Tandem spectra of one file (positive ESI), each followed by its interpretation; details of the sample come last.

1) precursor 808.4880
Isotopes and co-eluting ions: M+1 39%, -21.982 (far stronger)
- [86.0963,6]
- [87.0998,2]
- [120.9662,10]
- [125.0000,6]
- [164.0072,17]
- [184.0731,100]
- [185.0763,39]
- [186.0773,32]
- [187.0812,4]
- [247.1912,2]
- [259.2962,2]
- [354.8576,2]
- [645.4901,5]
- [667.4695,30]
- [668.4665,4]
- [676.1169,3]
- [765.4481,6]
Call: Ion formula C45H72NNaO8P+; adduct and structure open. Class: Glycerophospholipids. Another ion of the same compound would help confirm this. Confidence 0.98. Eluted at 467 s. Energy setting: 30.

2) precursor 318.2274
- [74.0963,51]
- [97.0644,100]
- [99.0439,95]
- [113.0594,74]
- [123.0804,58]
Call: Main product ions: 99.0439 C5H7O2+, 97.0644 C6H9O+. Ion formula C16H32NO5+; adduct and structure open. Confidence 0.91. Eluted at 469 s. Energy setting: 30.

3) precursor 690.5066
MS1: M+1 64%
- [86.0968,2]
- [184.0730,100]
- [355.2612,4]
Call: Fragments are those of a phosphatidylcholine. Mass fits PC 29:1, C37H72NO8P, as [M+H]+. Only the total of carbons and double bonds is known. Eluted at 463 s. Energy setting: 30.

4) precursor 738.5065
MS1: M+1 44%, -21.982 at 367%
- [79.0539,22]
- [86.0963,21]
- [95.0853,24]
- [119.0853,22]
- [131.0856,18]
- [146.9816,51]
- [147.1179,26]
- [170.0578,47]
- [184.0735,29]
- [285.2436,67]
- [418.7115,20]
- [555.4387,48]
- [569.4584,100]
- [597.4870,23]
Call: Fragment formulas: 597.4870 C39H65O4+, 184.0735 C5H15NO4P+, 170.0578 C4H13NO4P+, 95.0853 C7H11+. Ion formula C41H73NO8P+; adduct and structure open. Class: Glycerophospholipids. Confidence 1.00. Eluted at 467 s. Energy setting: 30.

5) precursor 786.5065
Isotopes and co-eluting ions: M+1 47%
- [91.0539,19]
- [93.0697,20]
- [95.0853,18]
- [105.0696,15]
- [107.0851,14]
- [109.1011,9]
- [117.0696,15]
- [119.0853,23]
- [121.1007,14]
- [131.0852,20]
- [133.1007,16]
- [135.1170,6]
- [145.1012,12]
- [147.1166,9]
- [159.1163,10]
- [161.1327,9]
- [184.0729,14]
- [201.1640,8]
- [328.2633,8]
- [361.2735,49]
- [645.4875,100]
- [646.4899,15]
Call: Main product ions: 645.4875 C43H65O4+, 361.2735 C23H37O3+, 131.0852 C10H11+, 119.0853 C9H11+, 93.0697 C7H9+, 91.0539 C7H7+. Ion formula C45H73NO8P+; adduct and structure open. Class: Glycerophospholipids. Confidence 1.00. Eluted at 468 s. Energy setting: 30.

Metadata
MS platform: Thermo Orbitrap ID-X Tribrid
Run type: pooled QC
Method: positive mode lipidomics, C18
Sample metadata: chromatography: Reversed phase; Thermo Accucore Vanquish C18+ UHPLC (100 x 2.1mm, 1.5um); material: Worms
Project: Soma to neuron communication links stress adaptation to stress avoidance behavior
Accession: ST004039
